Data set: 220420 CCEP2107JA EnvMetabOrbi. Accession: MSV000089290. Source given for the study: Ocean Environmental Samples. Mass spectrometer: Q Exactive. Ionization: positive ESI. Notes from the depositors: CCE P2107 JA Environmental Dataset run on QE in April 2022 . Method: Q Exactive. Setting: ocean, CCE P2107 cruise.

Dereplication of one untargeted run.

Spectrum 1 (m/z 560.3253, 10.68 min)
93.0700	6	C7H9+
105.0701	5	C8H9+
107.0856	5	C8H11+
119.0858	5	C9H11+
121.0650	7	C8H9O+
121.1014	6
123.0265	30	C7H7S+
131.0857	64
133.1012	5
137.0599	5	C8H9O2+
143.0855	5	C11H11+
145.1014	31
147.0805	6	C10H11O+
149.0964	31
163.1119	18	C11H15O+
165.0735	19	C10H13S+
177.0737	7	C11H13S+
181.1227	8	C11H17O2+
191.1069	29	C12H15O2+
197.0634	28	C10H13O2S+
205.1226	30	C13H17O2+
221.1176	19	C13H17O3+
223.1332	100	C13H19O3+
237.0947	16	C13H17O2S+
237.1485	13	C14H21O3+
239.1102	9	C13H19O2S+
255.1053	76	C13H19O3S+
479.2465	10	C26H39O6S+
Result: Likely formula C28H46O8S ([M+NH4]+, ion C28H50NO8S+). Estimated probability 0.90.

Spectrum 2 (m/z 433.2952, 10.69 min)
81.0700	21	C6H9+
83.0494	32	C5H7O+
91.0543	11	C7H7+
93.0702	19	C7H9+
95.0857	20	C7H11+
97.0648	14	C6H9O+
105.0699	18	C8H9+
107.0856	23	C8H11+
109.1013	16	C8H13+
119.0858	29	C9H11+
121.1016	24
125.0599	21	C7H9O2+
131.0858	36
133.1014	25
135.1169	18	C10H15+
143.0705	100	C7H11O3+
145.1014	25
149.0963	39
151.1121	12	C10H15O+
159.1171	14	C12H15+
163.1117	15	C11H15O+
171.1171	14	C13H15+
175.1481	13	C13H19+
191.1060	16	C12H15O2+
205.1229	14	C13H17O2+
223.1328	19	C13H19O3+
277.1593	15
401.0951	20
Result: The ion is C26H41O5+. Estimated probability 1.00.

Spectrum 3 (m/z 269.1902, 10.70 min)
81.0701	2	C6H9+
93.0699	2	C7H9+
95.0857	11	C7H11+
107.0858	3	C8H11+
109.1014	2	C8H13+
119.0856	2	C9H11+
121.0651	2	C8H9O+
121.1017	3
133.1013	3
145.1013	3
157.1014	3	C12H13+
159.1170	2	C12H15+
171.0806	9	C12H11O+
171.1169	3	C13H15+
173.1328	2	C13H17+
175.1123	6	C12H15O+
185.1325	3	C14H17+
187.1115	2	C13H15O+
199.1114	2	C14H15O+
211.1484	2	C16H19+
213.1278	21	C15H17O+
226.1354	3	C16H18O+•
227.1437	15	C16H19O+
227.1789	10	C17H23+
236.1198	7
251.1433	19
251.1807	2	C19H23+
269.1904	100	precursor
Result: The ion is C19H25O+. Estimated probability 1.00.

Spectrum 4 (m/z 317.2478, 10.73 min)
93.0700	10	C7H9+
95.0857	3
107.0856	7	C8H11+
109.1013	4
121.1012	2
123.0805	3
133.1013	4
135.0805	7	C9H11O+
135.1169	16	C10H15+
147.1169	3
149.0963	5
165.1276	5	C11H17O+
173.1326	2
177.1277	3
187.1122	2
191.1432	39	C13H19O+
243.1745	3
299.2373	100	C21H31O+
317.2478	23	precursor
Result: Likely formula C21H32O2 ([M+H]+, ion C21H33O2+). Estimated probability 0.96.

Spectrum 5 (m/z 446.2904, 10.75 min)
81.0701	6	C6H9+
83.0493	6	C5H7O+
91.0541	4	C7H7+
93.0701	5	C7H9+
95.0857	58	C7H11+
99.0443	11	C5H7O2+
105.0700	7	C8H9+
107.0856	13	C8H11+
109.1013	13	C8H13+
111.0442	26	C6H7O2+
119.0856	7	C9H11+
121.1014	88
122.1092	13
131.0859	6
133.1011	11
137.0598	5	C8H9O2+
145.1013	7
147.1173	5	C11H15+
149.0960	4
151.1120	5	C10H15O+
159.1170	40	C12H15+
173.1326	31	C13H17+
175.1486	20	C13H19+
177.1279	9	C12H17O+
191.1434	11	C13H19O+
201.1276	23	C14H17O+
219.1383	100	C14H19O2+
270.1577	7
Result: The ion is C26H40NO5+. Estimated probability 1.00.

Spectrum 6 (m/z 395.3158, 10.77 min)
81.0701	64	C6H9+
93.0701	23	C7H9+
95.0856	100	C7H11+
99.0807	15	C6H11O+
105.0700	29	C8H9+
107.0857	34	C8H11+
109.1013	38	C8H13+
119.0857	24	C9H11+
121.1014	46
123.1170	29	C9H15+
133.1013	29
135.1168	29	C10H15+
137.1326	73	C10H17+
147.1170	57	C11H15+
149.0963	15
149.1328	33	C11H17+
151.1119	23	C10H15O+
153.1276	42	C10H17O+
161.1326	59	C12H17+
163.1484	20	C12H19+
165.1275	17	C11H17O+
175.1120	32	C12H15O+
175.1481	19	C13H19+
177.1279	17	C12H17O+
179.1433	21	C12H19O+
193.1225	42	C12H17O2+
345.2803	22	C23H37O2+
377.3079	20
Result: The ion is C24H43O4+. Estimated probability 1.00.

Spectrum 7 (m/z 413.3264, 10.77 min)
81.0702	78	C6H9+
93.0700	23	C7H9+
95.0857	100	C7H11+
99.0807	28	C6H11O+
105.0701	24	C8H9+
107.0857	35	C8H11+
109.1014	40	C8H13+
119.0857	34	C9H11+
121.1014	56
123.1169	34	C9H15+
133.1014	32
135.1169	34	C10H15+
137.1327	57	C10H17+
147.1170	50	C11H15+
149.1330	34	C11H17+
151.1123	24	C10H15O+
153.1275	39	C10H17O+
161.1327	71	C12H17+
175.1484	24	C13H19+
177.1282	24	C12H17O+
179.1433	33	C12H19O+
193.1227	31	C12H17O2+
209.1537	27	C13H21O2+
312.2981	52
345.2801	36	C23H37O2+
363.2908	25	C23H39O3+
377.3061	26	C24H41O3+
395.3165	56	C24H43O4+
Result: Tentative composition C24H45O5+. Estimated probability 0.69.

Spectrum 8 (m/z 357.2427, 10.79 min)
79.0545	16	C6H7+
81.0702	14	C6H9+
91.0545	18	C7H7+
93.0701	26	C7H9+
95.0857	10	C7H11+
97.0650	18	C6H9O+
105.0702	18	C8H9+
107.0858	16	C8H11+
109.1014	12	C8H13+
117.0700	14	C9H9+
119.0858	100	C9H11+
121.1015	9
129.0702	10	C10H9+
131.0859	12
133.1014	28
135.0807	9	C9H11O+
147.1171	24	C11H15+
151.1118	10	C10H15O+
169.1011	11	C13H13+
171.1173	9	C13H15+
175.1118	15	C12H15O+
197.1329	58	C15H17+
265.1945	10	C20H25+
283.2059	32	C20H27O+
301.1802	13	C19H25O3+
315.2330	10	C21H31O2+
325.2165	16	C22H29O2+
357.2437	49	precursor
Result: The ion is C23H33O3+. Estimated probability 1.00.

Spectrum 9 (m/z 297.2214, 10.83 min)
81.0701	8	C6H9+
93.0699	10	C7H9+
95.0856	9	C7H11+
105.0701	9	C8H9+
107.0493	6	C7H7O+
107.0856	9	C8H11+
109.0648	6	C7H9O+
109.1014	11	C8H13+
119.0856	11	C9H11+
121.0649	5	C8H9O+
121.1015	24
131.0855	6
133.1012	18
135.0805	8	C9H11O+
147.1166	6	C11H15+
149.0963	85
157.1014	6	C12H13+
159.1168	7	C12H15+
171.1174	6	C13H15+
173.0958	20	C12H13O+
177.1270	5	C12H17O+
191.1430	10	C13H19O+
199.1115	5	C14H15O+
215.1434	41	C15H19O+
223.1494	6
241.1584	7	C17H21O+
255.1741	7	C18H23O+
297.2219	100	precursor
Result: The ion is C21H29O+. Estimated probability 0.99.

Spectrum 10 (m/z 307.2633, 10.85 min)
81.0702	78	C6H9+
83.0858	58	C6H11+
93.0700	22	C7H9+
95.0856	100	C7H11+
97.1013	40	C7H13+
107.0856	43	C8H11+
109.1013	89	C8H13+
111.0443	12	C6H7O2+
111.1169	21	C8H15+
121.1013	38
123.1169	56	C9H15+
135.1170	40	C10H15+
137.1326	34	C10H17+
145.1012	13
149.1327	37	C11H17+
151.1482	20	C11H19+
159.1170	15	C12H15+
163.1120	21	C11H15O+
163.1485	24	C12H19+
177.1278	13	C12H17O+
177.1641	17	C13H21+
191.1794	16	C14H23+
205.1954	15	C15H25+
207.2111	37	C15H27+
261.2581	37	C19H33+
271.2421	16	C20H31+
289.2529	44	C20H33O+
307.2626	18	precursor
Result: The ion is C20H35O2+. Estimated probability 1.00.

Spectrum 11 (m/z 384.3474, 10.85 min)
81.0701	15	C6H9+
83.0856	19	C6H11+
91.8897	5
93.0699	9	C7H9+
95.0856	31	C7H11+
97.1013	12	C7H13+
107.0854	9	C8H11+
109.1013	27	C8H13+
111.1167	5	C8H15+
121.1014	9
123.1167	16	C9H15+
133.1015	7
135.1169	10	C10H15+
137.1328	9	C10H17+
149.1330	15	C11H17+
151.1486	6	C11H19+
163.1116	6	C11H15O+
163.1483	10	C12H19+
177.1638	8	C13H21+
181.1219	5	C11H17O2+
191.1794	11	C14H23+
205.1951	6	C15H25+
207.2115	21	C15H27+
233.1904	7
237.1849	4
261.2581	32
289.2535	29	C20H33O+
307.2635	100	C20H35O2+
Result: Likely formula C23H42O3 ([M+NH4]+, ion C23H46NO3+). Estimated probability 0.98.

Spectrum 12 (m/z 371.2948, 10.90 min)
79.0545	30	C6H7+
81.0700	37	C6H9+
83.0494	22	C5H7O+
91.0545	20	C7H7+
93.0699	31	C7H9+
95.0856	35	C7H11+
105.0701	25	C8H9+
107.0858	45	C8H11+
109.0649	13	C7H9O+
109.1014	100	C8H13+
119.0856	63	C9H11+
121.1011	28
125.0962	15	C8H13O+
131.0856	15
133.1012	24
135.1168	16	C10H15+
137.0964	25	C9H13O+
145.1014	24
147.1170	26	C11H15+
149.0962	12
159.1172	22	C12H15+
161.1332	15	C12H17+
171.1169	12	C13H15+
173.1328	12	C13H17+
185.1325	14	C14H17+
187.1487	12	C14H19+
199.1485	14	C15H19+
371.2948	19	precursor
Result: The ion is C25H39O2+. Estimated probability 1.00.

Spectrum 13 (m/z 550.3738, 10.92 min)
81.0703	12	C6H9+
87.0444	14	C4H7O2+
95.0856	19	C7H11+
99.0804	10	C6H11O+
105.0699	16	C8H9+
107.0860	10	C8H11+
109.1013	18	C8H13+
110.0968	23	C7H12N+
113.0962	10	C7H13O+
115.0754	11	C6H11O2+
117.0910	29	C6H13O2+
119.0854	12	C9H11+
121.1013	14
125.0962	12	C8H13O+
133.1013	14
136.0757	51	C8H10NO+
138.0916	10	C8H12NO+
145.1015	10
147.1172	16	C11H15+
154.0864	10	C8H12NO2+
175.1331	13	C9H19O3+
182.0816	13	C9H12NO3+
308.1874	9
315.9175	11
326.1968	12	C17H28NO5+
514.3547	30	C31H48NO5+
532.3654	100	C31H50NO6+
550.3741	90	precursor
Result: Tentative composition C31H52NO7+. Estimated probability 0.88.

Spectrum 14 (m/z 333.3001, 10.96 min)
78.0342	3
78.9624	3
78.9780	3
85.1015	7	C6H13+
89.0599	100
95.0857	4	C7H11+
101.0599	5	C5H9O2+
105.0703	4	C8H9+
107.0703	8	C4H11O3+
107.0856	3
109.1014	4
119.0857	4	C9H11+
121.1007	5
133.0858	15
133.1013	5
135.0805	3
145.1014	4
147.0817	3
147.1175	4
151.0967	58	C6H15O4+
161.0967	4
191.1434	3
199.1484	4
301.2169	4
315.8208	3
315.8742	7
315.9084	7
Result: Likely formula C19H40O4 ([M+H]+, ion C19H41O4+). Likely class: Organooxygen compounds. Estimated probability 0.97.
Chance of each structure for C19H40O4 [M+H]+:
- 2-[2-(2-tridecoxyethoxy)ethoxy]ethanol, CCCCCCCCCCCCCOCCOCCOCCO, p=0.51
- not listed, p=0.49

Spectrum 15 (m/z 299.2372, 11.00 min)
81.0702	3	C6H9+
93.0702	2	C7H9+
95.0856	6	C7H11+
105.0698	4	C8H9+
107.0856	3	C8H11+
109.1014	3	C8H13+
119.0855	3	C9H11+
121.1009	3
123.1168	3	C9H15+
133.1015	17
135.1168	4	C10H15+
145.1015	3
147.1169	2	C11H15+
151.1123	2	C10H15O+
153.1276	3	C10H17O+
159.1170	5	C12H15+
161.0962	2	C11H13O+
173.0963	5	C12H13O+
179.1430	5	C12H19O+
193.1591	18	C13H21O+
211.1488	5	C16H19+
217.1594	3	C15H21O+
229.1587	4	C16H21O+
231.1740	3	C16H23O+
243.1746	3	C17H23O+
257.1903	8	C18H25O+
281.2269	5	C21H29+
299.2373	100	precursor
Result: The ion is C21H31O+. Estimated probability 1.00.

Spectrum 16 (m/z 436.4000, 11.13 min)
78.9257	5
89.0599	55
93.0703	9	C7H9+
99.0806	7	C6H11O+
133.0864	43
149.0237	19
151.0966	10	C6H15O4+
195.1232	100	C8H19O5+
197.0980	7
227.2368	6	C15H31O+
269.1567	6
291.2337	7
306.7434	6
315.6985	6
315.7467	10
315.7877	8
Result: Likely formula C24H50O5 ([M+NH4]+, ion C24H54NO5+). Estimated probability 0.92.
Chance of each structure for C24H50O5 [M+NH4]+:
- 2-[2-[2-(2-hexadecoxyethoxy)ethoxy]ethoxy]ethanol, CCCCCCCCCCCCCCCCOCCOCCOCCOCCO, p=0.51
- not listed, p=0.49

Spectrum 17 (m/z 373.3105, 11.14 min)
79.0546	44	C6H7+
81.0702	28	C6H9+
83.0494	9	C5H7O+
83.0857	7	C6H11+
91.0542	16	C7H7+
93.0699	27	C7H9+
95.0492	6	C6H7O+
95.0857	36	C7H11+
105.0699	20	C8H9+
107.0856	32	C8H11+
109.1014	100	C8H13+
119.0858	64	C9H11+
121.1014	20
123.1170	8	C9H15+
125.0963	8	C8H13O+
133.1011	18
135.1172	19	C10H15+
137.0964	22	C9H13O+
145.1015	9
147.1175	19	C11H15+
149.1327	10	C11H17+
159.1170	10	C12H15+
161.1328	6	C12H17+
171.1169	8	C13H15+
187.1485	6	C14H19+
203.1797	6	C15H23+
221.1919	6
337.2147	6
Result: The ion is C25H41O2+. Estimated probability 1.00.

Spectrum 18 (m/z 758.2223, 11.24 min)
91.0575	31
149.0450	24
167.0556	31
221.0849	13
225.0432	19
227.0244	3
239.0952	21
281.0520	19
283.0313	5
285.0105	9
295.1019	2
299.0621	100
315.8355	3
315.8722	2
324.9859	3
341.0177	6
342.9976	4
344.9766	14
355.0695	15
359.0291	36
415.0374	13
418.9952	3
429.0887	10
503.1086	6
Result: Not annotated.

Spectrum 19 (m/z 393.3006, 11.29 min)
81.0701	8	C6H9+
87.0442	9	C4H7O2+
88.0476	3
93.0700	7	C7H9+
95.0855	6	C7H11+
101.0962	5	C6H13O+
105.0701	3
107.0857	9	C8H11+
109.0649	5	C7H9O+
119.0857	4	C9H11+
121.1013	5
123.0805	4
135.0805	18	C9H11O+
135.1172	4
147.1172	5	C11H15+
149.0235	4
149.0962	4
149.1329	4
163.1121	3
165.0912	3
165.1275	5	C11H17O+
177.1276	22	C12H17O+
181.1591	4	C12H21O+
191.1434	5	C13H19O+
209.1536	4	C13H21O2+
305.2117	3
329.2484	5	C22H33O2+
361.2745	100	C23H37O3+
Result: The ion is C24H41O4+. Estimated probability 0.99.

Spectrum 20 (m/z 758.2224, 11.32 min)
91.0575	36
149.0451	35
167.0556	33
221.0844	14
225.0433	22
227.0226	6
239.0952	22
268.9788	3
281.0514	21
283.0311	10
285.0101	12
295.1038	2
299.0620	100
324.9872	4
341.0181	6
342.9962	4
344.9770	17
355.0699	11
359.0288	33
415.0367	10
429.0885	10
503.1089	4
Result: Unknown.

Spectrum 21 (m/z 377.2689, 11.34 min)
78.9760	5
81.0701	10	C6H9+
83.0856	6	C6H11+
85.0648	7	C5H9O+
93.0700	12	C7H9+
95.0857	13	C7H11+
97.0644	7	C6H9O+
107.0856	13	C8H11+
109.1016	5	C8H13+
121.1015	8
135.1168	44	C10H15+
153.1276	31	C10H17O+
163.0762	7	C10H11O2+
163.1116	19	C11H15O+
165.1280	5	C11H17O+
177.1273	6	C12H17O+
181.1221	5	C11H17O2+
191.1067	48	C12H15O2+
203.1431	12	C14H19O+
231.1591	50	C12H23O4+
261.1850	42	C17H25O2+
289.2162	13	C19H29O2+
315.8748	6
315.9221	10
315.9553	6
317.2473	9	C21H33O2+
345.2433	100	C22H33O3+
377.2697	24	precursor
Result: Likely formula C23H36O4 ([M+H]+, ion C23H37O4+). Estimated probability 0.94.
